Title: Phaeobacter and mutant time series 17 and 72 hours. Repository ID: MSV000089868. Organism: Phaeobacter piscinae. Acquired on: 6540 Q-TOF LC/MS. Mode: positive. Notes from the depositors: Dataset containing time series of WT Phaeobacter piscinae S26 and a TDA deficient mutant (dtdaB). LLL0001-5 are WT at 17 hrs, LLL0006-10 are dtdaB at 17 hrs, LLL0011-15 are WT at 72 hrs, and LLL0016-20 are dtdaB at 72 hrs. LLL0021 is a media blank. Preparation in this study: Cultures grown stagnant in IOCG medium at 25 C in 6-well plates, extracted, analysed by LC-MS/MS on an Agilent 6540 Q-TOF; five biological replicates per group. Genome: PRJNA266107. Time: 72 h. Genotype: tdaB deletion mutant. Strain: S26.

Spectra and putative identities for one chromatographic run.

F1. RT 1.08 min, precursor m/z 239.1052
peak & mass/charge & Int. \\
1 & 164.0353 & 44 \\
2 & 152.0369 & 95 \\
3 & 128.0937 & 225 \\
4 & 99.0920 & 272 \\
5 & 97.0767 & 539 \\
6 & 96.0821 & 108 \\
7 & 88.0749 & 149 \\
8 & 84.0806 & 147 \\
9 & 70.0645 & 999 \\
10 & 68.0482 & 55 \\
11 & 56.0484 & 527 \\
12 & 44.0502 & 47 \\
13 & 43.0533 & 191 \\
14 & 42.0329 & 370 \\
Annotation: Formula C8H18N2O4S, ion [M+H]+. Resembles 4-(2-Hydroxyethyl)-1-piperazineethanesulfonic acid (O=S(=O)([O-])CCN1CC[NH+](CCO)CC1) but not peak for peak; possibly an isomer. Compound class: Organoheterocyclic compounds > Diazinanes.
Peak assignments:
42.0329 = C2H4N+
43.0533 = C3H7+
44.0502 = C2H6N+
56.0484 = C3H6N+
70.0645 = C4H8N+
84.0806 = C5H10N+
88.0749 = C4H10NO+
97.0767 = C5H9N2+
99.0920 = C5H11N2+
152.0369 = C4H10NO3S+ (C4H9NO lost)

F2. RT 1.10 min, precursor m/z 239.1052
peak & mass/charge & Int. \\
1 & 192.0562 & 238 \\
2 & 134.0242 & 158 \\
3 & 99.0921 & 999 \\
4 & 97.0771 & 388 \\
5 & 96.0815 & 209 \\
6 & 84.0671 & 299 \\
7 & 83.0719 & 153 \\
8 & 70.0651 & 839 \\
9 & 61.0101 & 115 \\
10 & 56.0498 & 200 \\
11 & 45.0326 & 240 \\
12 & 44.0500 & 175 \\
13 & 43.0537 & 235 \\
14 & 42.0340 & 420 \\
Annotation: Formula C8H18N2O4S, ion [M+H]+. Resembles 4-(2-Hydroxyethyl)-1-piperazineethanesulfonic acid (O=S(=O)([O-])CCN1CC[NH+](CCO)CC1) but not peak for peak; possibly an isomer. Belongs to Diazinanes.
Peak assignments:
42.0340 = C2H4N+
43.0537 = C3H7+
44.0500 = C2H6N+
45.0326 = C2H5O+
56.0498 = C3H6N+
70.0651 = C4H8N+
96.0815 = C6H10N+
99.0921 = C5H11N2+

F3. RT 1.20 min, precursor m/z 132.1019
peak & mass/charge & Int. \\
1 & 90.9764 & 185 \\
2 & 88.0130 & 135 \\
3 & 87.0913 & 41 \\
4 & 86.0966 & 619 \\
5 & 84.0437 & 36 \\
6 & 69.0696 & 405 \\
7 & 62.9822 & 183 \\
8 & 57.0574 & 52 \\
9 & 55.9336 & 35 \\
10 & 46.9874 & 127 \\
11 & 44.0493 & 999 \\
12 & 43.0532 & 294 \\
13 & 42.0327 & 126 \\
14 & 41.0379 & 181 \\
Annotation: C6H13NO2, [M+H]+: Leucine or an isomer (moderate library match). CC(C)CC(N)C(=O)O. (Carboxylic acids and derivatives).
Peak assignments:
41.0379 = C3H5+ (C3H9NO2 lost)
44.0493 = C2H6N+ (C4H8O2 lost)
69.0696 = C5H9+ (CH5NO2 lost)
86.0966 = C5H12N+ (CH2O2 lost)

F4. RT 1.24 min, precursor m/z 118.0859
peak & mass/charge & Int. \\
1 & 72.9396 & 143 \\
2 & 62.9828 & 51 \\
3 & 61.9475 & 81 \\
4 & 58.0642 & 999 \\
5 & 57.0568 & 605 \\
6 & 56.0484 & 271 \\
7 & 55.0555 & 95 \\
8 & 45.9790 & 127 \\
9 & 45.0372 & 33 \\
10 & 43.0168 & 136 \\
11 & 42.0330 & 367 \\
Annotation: The ion is C5H12NO2+. Estimated probability 0.92.
Peak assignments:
42.0330 = C2H4N+ (C3H8O2 lost)
43.0168 = C2H3O+ (C3H9NO lost)
56.0484 = C3H6N+ (C2H6O2 lost)
58.0642 = C3H8N+ (C2H4O2 lost)

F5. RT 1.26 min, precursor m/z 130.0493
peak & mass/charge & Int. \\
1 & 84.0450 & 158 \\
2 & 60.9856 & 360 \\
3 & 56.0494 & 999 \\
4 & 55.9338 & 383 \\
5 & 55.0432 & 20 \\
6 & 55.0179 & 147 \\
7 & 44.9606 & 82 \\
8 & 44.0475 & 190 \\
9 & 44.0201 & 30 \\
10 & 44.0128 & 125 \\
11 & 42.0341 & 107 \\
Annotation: Likely formula C5H7NO3 ([M+H]+, ion C5H8NO3+). Class: Carboxylic acids and derivatives. Estimated probability 0.95.
Chance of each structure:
Pyroglutamic acid, O=C1CCC(C(=O)O)N1 as [M+H]+ 0.47
glutamic acid, NC(CCC(=O)O)C(=O)O as [M+H-H2O]+ 0.13
2-amino-3-oxopent-4-enoic acid, C=CC(=O)C(N)C(=O)O as [M+H]+ 0.03
none of these 0.37
Peak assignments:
42.0341 = C2H4N+ (C3H4O3 lost)
44.0128 = CH2NO+ (C4H6O2 lost)
55.0179 = C3H3O+ (C2H5NO2 lost)
56.0494 = C3H6N+ (C2H2O3 lost)
84.0450 = C4H6NO+ (CH2O2 lost)

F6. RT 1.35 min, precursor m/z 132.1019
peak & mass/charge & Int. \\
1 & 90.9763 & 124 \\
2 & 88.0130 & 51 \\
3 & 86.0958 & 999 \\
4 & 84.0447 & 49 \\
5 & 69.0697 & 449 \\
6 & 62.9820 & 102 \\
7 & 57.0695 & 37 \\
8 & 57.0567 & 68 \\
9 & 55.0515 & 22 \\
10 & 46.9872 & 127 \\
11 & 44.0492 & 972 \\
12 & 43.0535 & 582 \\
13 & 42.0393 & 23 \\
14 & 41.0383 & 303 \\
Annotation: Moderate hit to Leucine, CC(C)CC(N)C(=O)O; C6H13NO2 as [M+H]+. The formula is firmer than the structure. The spectrum does not separate it from Norleucine (CCCCC(N)C(=O)O). Class: Organic acids and derivatives > Carboxylic acids and derivatives.
Peak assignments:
41.0383 = C3H5+ (C3H9NO2 lost)
43.0535 = C3H7+ (C3H7NO2 lost)
44.0492 = C2H6N+ (C4H8O2 lost)
69.0697 = C5H9+ (CH5NO2 lost)
86.0958 = C5H12N+ (CH2O2 lost)

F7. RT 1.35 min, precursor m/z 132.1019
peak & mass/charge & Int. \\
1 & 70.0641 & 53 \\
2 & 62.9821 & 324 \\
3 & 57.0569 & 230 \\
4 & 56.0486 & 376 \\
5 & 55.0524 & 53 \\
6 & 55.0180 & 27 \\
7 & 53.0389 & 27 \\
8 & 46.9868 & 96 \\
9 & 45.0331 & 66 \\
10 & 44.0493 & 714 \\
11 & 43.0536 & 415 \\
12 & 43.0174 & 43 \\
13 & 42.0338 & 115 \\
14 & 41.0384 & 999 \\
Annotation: Likely formula C6H13NO2 ([M+H]+, ion C6H14NO2+). Class: Carboxylic acids and derivatives. Estimated probability 0.99.
Chance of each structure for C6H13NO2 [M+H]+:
Leucine, CC(C)CC(N)C(=O)O 0.40
Isoleucine, CCC(C)C(N)C(=O)O 0.20
none of these 0.40
Peak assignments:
41.0384 = C3H5+ (C3H9NO2 lost)
42.0338 = C2H4N+ (C4H10O2 lost)
43.0174 = C2H3O+ (C4H11NO lost)
43.0536 = C3H7+ (C3H7NO2 lost)
44.0493 = C2H6N+ (C4H8O2 lost)
45.0331 = C2H5O+ (C4H9NO lost)
56.0486 = C3H6N+ (C3H8O2 lost)
70.0641 = C4H8N+ (C2H6O2 lost)

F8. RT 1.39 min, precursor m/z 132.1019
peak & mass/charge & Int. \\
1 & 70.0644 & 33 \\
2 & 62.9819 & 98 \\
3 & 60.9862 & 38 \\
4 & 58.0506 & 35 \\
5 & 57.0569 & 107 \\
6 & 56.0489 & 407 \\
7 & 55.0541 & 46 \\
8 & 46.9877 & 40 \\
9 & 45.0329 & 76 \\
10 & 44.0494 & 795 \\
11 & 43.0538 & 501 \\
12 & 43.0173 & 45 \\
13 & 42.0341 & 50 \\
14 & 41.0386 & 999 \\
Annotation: Likely formula C6H13NO2 ([M+H]+, ion C6H14NO2+). Class: Carboxylic acids and derivatives. Estimated probability 0.99.
Chance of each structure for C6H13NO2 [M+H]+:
Leucine, CC(C)CC(N)C(=O)O 0.40
Isoleucine, CCC(C)C(N)C(=O)O 0.20
none of these 0.40
Peak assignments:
41.0386 = C3H5+ (C3H9NO2 lost)
42.0341 = C2H4N+ (C4H10O2 lost)
43.0173 = C2H3O+ (C4H11NO lost)
43.0538 = C3H7+ (C3H7NO2 lost)
44.0494 = C2H6N+ (C4H8O2 lost)
45.0329 = C2H5O+ (C4H9NO lost)
55.0541 = C4H7+ (C2H7NO2 lost)
56.0489 = C3H6N+ (C3H8O2 lost)

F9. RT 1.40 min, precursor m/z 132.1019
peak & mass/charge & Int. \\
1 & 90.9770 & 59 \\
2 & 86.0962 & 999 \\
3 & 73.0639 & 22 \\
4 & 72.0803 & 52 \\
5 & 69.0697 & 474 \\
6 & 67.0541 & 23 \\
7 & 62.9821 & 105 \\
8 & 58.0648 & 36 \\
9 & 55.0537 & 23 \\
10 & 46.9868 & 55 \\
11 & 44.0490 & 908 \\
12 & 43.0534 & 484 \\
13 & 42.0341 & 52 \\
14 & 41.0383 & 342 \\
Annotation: Tentative: Leucine (C6H13NO2, [M+H]+), CC(C)CC(N)C(=O)O, or a close isomer. The spectrum does not separate it from Isoleucine (CCC(C)C(N)C(=O)O). Compound class: Organic acids and derivatives > Carboxylic acids and derivatives.
Peak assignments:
41.0383 = C3H5+ (C3H9NO2 lost)
43.0534 = C3H7+ (C3H7NO2 lost)
44.0490 = C2H6N+ (C4H8O2 lost)
69.0697 = C5H9+ (CH5NO2 lost)
73.0639 = C4H9O+ (C2H5NO lost)
86.0962 = C5H12N+ (CH2O2 lost)

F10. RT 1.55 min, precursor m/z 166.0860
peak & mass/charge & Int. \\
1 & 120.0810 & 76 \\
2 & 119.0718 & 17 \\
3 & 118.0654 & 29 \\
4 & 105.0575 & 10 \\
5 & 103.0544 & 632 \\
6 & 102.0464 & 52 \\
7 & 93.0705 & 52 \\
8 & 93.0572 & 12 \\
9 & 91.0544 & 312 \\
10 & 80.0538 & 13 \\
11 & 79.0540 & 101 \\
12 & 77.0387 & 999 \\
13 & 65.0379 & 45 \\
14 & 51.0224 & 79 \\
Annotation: [M+H]+ of Phenylalanine (C9H11NO2); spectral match. NC(Cc1ccccc1)C(=O)O No standard was run, so an isomer is possible. (Organic acids and derivatives > Carboxylic acids and derivatives).
Peak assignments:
51.0224 = C4H3+
65.0379 = C5H5+
77.0387 = C6H5+ phenyl
79.0540 = C6H7+ (C3H5NO2 lost)
91.0544 = C7H7+ benzyl/tropylium
93.0705 = C7H9+ (C2H3NO2 lost)
103.0544 = C8H7+ (CH5NO2 lost)
118.0654 = C8H8N+ (CH4O2 lost)
120.0810 = C8H10N+ phenylalanine immonium

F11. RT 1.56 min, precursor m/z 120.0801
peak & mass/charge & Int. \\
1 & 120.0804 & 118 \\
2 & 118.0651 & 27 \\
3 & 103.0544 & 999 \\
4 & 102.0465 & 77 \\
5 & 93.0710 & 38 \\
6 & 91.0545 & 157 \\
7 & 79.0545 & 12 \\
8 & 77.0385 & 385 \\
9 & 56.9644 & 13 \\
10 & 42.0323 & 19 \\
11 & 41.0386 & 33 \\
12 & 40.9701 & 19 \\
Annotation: The ion is C8H10N+. Estimated probability 1.00.
Peak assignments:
77.0385 = C6H5+ (C2H5N lost)
91.0545 = C7H7+ (CH3N lost)
103.0544 = C8H7+ (NH3 lost)
120.0804 = precursor

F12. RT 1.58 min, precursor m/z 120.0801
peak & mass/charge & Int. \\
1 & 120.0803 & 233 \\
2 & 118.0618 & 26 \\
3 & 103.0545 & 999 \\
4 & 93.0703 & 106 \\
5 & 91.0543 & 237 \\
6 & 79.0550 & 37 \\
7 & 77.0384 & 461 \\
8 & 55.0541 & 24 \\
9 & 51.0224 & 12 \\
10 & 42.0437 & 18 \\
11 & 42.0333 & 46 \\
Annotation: The ion is C8H10N+. May be an in-source fragment. Estimated probability 1.00.
Peak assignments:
42.0333 = C2H4N+ (C6H6 lost)
77.0384 = C6H5+ (C2H5N lost)
91.0543 = C7H7+ (CH3N lost)
93.0703 = C7H9+ (HCN lost)
103.0545 = C8H7+ (NH3 lost)
120.0803 = precursor

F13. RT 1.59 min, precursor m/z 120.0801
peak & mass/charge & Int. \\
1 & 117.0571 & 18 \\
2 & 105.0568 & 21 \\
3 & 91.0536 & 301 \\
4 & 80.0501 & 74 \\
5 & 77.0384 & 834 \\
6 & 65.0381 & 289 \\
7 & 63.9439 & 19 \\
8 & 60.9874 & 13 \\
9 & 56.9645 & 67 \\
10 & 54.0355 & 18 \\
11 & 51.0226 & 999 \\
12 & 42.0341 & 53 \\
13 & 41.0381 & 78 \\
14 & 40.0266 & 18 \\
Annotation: The ion is C8H10N+. Class: Benzene and substituted derivatives. May be an in-source fragment. Estimated probability 0.92.
Peak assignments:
41.0381 = C3H5+ (C5H5N lost)
42.0341 = C2H4N+ (C6H6 lost)
51.0226 = C4H3+ (C4H7N lost)
65.0381 = C5H5+ (C3H5N lost)
77.0384 = C6H5+ (C2H5N lost)
80.0501 = C5H6N+ (C3H4 lost)
91.0536 = C7H7+ (CH3N lost)

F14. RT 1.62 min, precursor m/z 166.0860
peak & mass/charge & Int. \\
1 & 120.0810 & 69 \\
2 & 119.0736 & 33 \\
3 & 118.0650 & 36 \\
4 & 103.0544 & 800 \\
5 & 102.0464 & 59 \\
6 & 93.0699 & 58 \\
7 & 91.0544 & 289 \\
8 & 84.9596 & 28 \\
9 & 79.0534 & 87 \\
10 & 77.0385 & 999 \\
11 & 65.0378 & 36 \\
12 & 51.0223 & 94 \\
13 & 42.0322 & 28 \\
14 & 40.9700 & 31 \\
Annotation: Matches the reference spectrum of Phenylalanine. Formula C9H11NO2, ion [M+H]+, structure NC(Cc1ccccc1)C(=O)O. No standard was run, so an isomer is possible. Class: Carboxylic acids and derivatives.
Peak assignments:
51.0223 = C4H3+
65.0378 = C5H5+
77.0385 = C6H5+ phenyl
79.0534 = C6H7+ (C3H5NO2 lost)
91.0544 = C7H7+ benzyl/tropylium
93.0699 = C7H9+ (C2H3NO2 lost)
103.0544 = C8H7+ (CH5NO2 lost)
118.0650 = C8H8N+ (CH4O2 lost)
120.0810 = C8H10N+ phenylalanine immonium

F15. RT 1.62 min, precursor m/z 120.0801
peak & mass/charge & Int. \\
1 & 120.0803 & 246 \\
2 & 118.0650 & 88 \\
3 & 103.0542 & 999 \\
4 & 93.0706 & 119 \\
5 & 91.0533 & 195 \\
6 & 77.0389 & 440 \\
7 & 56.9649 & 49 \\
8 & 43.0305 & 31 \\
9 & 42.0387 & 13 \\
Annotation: The ion is C8H10N+. Estimated probability 1.00.
Peak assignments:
77.0389 = C6H5+ (C2H5N lost)
91.0533 = C7H7+ (CH3N lost)
93.0706 = C7H9+ (HCN lost)
103.0542 = C8H7+ (NH3 lost)
120.0803 = precursor

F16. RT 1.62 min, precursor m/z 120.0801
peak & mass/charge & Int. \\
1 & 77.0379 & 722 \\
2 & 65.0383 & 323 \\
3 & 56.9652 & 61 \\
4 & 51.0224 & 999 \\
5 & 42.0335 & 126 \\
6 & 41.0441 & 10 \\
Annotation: The ion is C8H10N+. Class: Benzene and substituted derivatives. May be an in-source fragment. Estimated probability 0.92.
Peak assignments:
42.0335 = C2H4N+ (C6H6 lost)
51.0224 = C4H3+ (C4H7N lost)
65.0383 = C5H5+ (C3H5N lost)
77.0379 = C6H5+ (C2H5N lost)

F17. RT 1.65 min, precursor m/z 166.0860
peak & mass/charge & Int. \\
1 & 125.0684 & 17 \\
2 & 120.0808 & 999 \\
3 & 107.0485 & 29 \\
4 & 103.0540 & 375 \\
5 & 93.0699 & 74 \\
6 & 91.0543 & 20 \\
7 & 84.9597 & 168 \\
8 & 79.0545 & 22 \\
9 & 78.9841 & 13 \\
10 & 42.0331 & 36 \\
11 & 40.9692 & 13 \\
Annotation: Putatively Phenylalanine (C9H11NO2, [M+H]+): NC(Cc1ccccc1)C(=O)O Regioisomers cannot be ruled out by MS2. Belongs to Organic acids and derivatives / Carboxylic acids and derivatives.
Peak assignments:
79.0545 = C6H7+ (C3H5NO2 lost)
91.0543 = C7H7+ benzyl/tropylium
93.0699 = C7H9+ (C2H3NO2 lost)
103.0540 = C8H7+ (CH5NO2 lost)
107.0485 = C7H7O+ (C2H5NO lost)
120.0808 = C8H10N+ phenylalanine immonium

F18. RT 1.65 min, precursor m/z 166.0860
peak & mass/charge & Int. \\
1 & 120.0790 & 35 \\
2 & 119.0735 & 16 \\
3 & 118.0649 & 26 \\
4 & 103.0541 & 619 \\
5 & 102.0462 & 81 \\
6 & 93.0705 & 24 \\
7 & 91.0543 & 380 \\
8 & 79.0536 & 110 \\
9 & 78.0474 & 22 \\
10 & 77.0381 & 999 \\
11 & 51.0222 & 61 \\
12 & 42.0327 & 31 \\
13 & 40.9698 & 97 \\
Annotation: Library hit: Phenylalanine; C9H11NO2; [M+H]+; NC(Cc1ccccc1)C(=O)O. No standard was run, so an isomer is possible. Compound class: Organic acids and derivatives > Carboxylic acids and derivatives.
Peak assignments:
42.0327 = C2H4N+
51.0222 = C4H3+
77.0381 = C6H5+ phenyl
79.0536 = C6H7+ (C3H5NO2 lost)
91.0543 = C7H7+ benzyl/tropylium
93.0705 = C7H9+ (C2H3NO2 lost)
103.0541 = C8H7+ (CH5NO2 lost)
118.0649 = C8H8N+ (CH4O2 lost)

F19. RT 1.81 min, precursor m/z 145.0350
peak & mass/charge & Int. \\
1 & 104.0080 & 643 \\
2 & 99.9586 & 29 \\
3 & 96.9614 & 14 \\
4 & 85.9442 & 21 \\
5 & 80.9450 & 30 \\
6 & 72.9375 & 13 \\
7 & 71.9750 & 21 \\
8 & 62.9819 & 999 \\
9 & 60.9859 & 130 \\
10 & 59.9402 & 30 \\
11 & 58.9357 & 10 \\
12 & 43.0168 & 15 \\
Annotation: No annotation.

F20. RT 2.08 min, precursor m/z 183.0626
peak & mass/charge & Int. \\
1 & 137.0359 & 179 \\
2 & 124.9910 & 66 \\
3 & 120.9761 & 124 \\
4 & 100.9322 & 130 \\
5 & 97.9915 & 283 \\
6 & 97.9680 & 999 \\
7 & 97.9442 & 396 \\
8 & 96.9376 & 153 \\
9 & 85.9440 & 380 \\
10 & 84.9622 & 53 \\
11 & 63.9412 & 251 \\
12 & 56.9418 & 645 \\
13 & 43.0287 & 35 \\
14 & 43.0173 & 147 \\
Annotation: Unassigned.

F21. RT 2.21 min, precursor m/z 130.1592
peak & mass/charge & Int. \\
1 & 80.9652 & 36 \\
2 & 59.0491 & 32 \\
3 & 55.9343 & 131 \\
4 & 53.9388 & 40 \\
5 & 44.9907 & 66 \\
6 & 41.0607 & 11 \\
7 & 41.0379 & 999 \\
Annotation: The ion is C8H20N+. Class: Organonitrogen compounds. Estimated probability 0.98.
Peak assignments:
41.0379 = C3H5+ (C5H15N lost)

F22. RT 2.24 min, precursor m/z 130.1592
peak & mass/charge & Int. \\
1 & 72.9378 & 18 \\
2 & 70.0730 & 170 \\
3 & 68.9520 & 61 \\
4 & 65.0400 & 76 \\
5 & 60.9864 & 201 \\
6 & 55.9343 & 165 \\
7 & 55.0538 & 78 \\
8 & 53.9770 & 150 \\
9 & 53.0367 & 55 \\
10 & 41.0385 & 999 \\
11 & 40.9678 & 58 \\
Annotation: The ion is C8H20N+. Class: Organonitrogen compounds. Estimated probability 0.98.
Peak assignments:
41.0385 = C3H5+ (C5H15N lost)
55.0538 = C4H7+ (C4H13N lost)

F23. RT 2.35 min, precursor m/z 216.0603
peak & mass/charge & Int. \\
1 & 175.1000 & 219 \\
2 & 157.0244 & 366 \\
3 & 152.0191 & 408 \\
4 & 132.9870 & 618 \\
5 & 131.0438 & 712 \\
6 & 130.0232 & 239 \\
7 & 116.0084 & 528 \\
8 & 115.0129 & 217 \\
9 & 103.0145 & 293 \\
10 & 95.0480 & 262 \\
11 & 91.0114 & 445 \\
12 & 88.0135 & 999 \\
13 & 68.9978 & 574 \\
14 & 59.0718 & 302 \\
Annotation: Not annotated.

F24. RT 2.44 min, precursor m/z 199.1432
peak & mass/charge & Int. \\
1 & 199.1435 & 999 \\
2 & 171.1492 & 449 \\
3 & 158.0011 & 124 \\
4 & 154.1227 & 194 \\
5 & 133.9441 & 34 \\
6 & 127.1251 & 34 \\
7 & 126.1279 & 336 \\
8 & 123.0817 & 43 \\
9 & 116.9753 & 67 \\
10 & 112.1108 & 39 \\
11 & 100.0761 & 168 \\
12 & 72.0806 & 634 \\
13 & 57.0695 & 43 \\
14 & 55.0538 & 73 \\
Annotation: The ion is C10H19N2O2+. Class: Carboxylic acids and derivatives. Estimated probability 1.00.
Peak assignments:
55.0538 = C4H7+
57.0695 = C4H9+
72.0806 = C4H10N+
100.0761 = C5H10NO+ (C5H9NO lost)
112.1108 = C7H14N+ (C3H5NO2 lost)
126.1279 = C8H16N+ (C2H3NO2 lost)
154.1227 = C9H16NO+ (CH3NO lost)
171.1492 = C9H19N2O+ (CO lost)
199.1435 = precursor

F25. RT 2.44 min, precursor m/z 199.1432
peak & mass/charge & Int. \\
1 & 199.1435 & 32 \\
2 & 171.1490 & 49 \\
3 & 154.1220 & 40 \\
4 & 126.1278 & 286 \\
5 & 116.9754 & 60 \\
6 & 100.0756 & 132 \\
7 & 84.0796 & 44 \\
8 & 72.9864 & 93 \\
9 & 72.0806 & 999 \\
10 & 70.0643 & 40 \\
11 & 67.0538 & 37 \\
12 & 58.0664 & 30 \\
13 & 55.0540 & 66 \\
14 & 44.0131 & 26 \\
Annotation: Tentative composition C10H19N2O2+. Estimated probability 0.79.
Peak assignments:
55.0540 = C4H7+
72.0806 = C4H10N+
84.0796 = C5H10N+
100.0756 = C5H10NO+ (C5H9NO lost)
126.1278 = C8H16N+ (C2H3NO2 lost)
154.1220 = C9H16NO+ (CH3NO lost)
171.1490 = C9H19N2O+ (CO lost)
199.1435 = precursor

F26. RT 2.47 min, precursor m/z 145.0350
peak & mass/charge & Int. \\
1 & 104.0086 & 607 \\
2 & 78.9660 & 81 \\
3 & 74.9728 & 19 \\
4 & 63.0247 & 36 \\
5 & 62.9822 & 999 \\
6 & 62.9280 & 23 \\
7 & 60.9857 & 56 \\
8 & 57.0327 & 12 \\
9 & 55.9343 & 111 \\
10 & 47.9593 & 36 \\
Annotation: Not annotated.

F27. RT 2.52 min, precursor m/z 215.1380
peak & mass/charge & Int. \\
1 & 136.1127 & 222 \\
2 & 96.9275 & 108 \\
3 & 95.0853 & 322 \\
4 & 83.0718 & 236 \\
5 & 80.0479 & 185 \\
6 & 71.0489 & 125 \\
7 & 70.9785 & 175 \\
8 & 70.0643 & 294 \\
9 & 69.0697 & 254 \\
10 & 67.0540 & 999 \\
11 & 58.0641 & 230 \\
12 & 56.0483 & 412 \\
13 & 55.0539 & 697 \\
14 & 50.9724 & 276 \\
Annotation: Best structure, with high confidence: Dethiobiotin, CC1NC(=O)NC1CCCCCC(=O)O (C10H18N2O3, [M+H]+). Class: Fatty Acyls. Estimated probability 0.94.
Chance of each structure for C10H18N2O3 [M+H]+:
Dethiobiotin, CC1NC(=O)NC1CCCCCC(=O)O 0.94
none of these 0.06
Peak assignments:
55.0539 = C4H7+
56.0483 = C3H6N+
58.0641 = C3H8N+
67.0540 = C5H7+
69.0697 = C5H9+
70.0643 = C4H8N+
71.0489 = C4H7O+
95.0853 = C7H11+
136.1127 = C9H14N+ (CH5NO3 lost)

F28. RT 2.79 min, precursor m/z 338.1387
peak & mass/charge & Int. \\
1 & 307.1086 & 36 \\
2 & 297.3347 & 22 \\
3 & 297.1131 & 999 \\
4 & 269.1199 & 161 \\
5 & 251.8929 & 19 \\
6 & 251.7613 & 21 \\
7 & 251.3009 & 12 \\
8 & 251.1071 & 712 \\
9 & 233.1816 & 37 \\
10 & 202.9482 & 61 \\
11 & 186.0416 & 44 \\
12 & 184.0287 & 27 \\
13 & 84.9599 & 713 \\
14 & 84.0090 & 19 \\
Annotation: Unassigned.

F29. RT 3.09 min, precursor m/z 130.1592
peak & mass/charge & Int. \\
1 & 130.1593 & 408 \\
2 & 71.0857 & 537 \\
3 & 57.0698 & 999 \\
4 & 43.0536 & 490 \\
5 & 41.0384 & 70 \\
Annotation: The ion is C8H20N+. Class: Organonitrogen compounds. Estimated probability 1.00.
Peak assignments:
41.0384 = C3H5+ (C5H15N lost)
43.0536 = C3H7+ (C5H13N lost)
57.0698 = C4H9+ (C4H11N lost)
71.0857 = C5H11+ (C3H9N lost)
130.1593 = precursor

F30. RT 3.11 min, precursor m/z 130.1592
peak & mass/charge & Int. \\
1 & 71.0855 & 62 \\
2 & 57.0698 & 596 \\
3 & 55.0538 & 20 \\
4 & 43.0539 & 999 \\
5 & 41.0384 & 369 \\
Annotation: The ion is C8H20N+. Class: Organonitrogen compounds. Estimated probability 1.00.
Peak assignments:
41.0384 = C3H5+ (C5H15N lost)
43.0539 = C3H7+ (C5H13N lost)
57.0698 = C4H9+ (C4H11N lost)
71.0855 = C5H11+ (C3H9N lost)

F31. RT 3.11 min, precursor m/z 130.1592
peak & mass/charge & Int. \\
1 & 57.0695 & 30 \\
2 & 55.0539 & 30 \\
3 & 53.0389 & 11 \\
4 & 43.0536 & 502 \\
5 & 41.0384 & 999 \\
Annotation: The ion is C8H20N+. Class: Organonitrogen compounds. Estimated probability 1.00.
Peak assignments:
41.0384 = C3H5+ (C5H15N lost)
43.0536 = C3H7+ (C5H13N lost)

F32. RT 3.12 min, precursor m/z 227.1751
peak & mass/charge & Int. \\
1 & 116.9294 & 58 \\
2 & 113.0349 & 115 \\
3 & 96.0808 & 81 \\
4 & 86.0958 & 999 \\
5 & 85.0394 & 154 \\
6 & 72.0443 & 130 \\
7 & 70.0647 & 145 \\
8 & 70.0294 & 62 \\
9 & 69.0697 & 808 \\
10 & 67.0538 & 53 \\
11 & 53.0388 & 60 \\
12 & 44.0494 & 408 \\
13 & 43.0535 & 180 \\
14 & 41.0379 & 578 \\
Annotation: The ion is C12H23N2O2+. Class: Carboxylic acids and derivatives. Estimated probability 0.99.
Peak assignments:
41.0379 = C3H5+
43.0535 = C3H7+
44.0494 = C2H6N+
53.0388 = C4H5+
67.0538 = C5H7+
69.0697 = C5H9+
70.0294 = C3H4NO+
70.0647 = C4H8N+
72.0443 = C3H6NO+
85.0394 = C3H5N2O+
86.0958 = C5H12N+
96.0808 = C6H10N+
113.0349 = C4H5N2O2+

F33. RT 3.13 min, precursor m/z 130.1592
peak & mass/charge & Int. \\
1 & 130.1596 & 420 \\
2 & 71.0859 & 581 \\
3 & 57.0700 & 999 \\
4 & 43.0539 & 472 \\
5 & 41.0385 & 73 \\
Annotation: The ion is C8H20N+. Class: Organonitrogen compounds. Estimated probability 1.00.
Peak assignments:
41.0385 = C3H5+ (C5H15N lost)
43.0539 = C3H7+ (C5H13N lost)
57.0700 = C4H9+ (C4H11N lost)
71.0859 = C5H11+ (C3H9N lost)
130.1596 = precursor
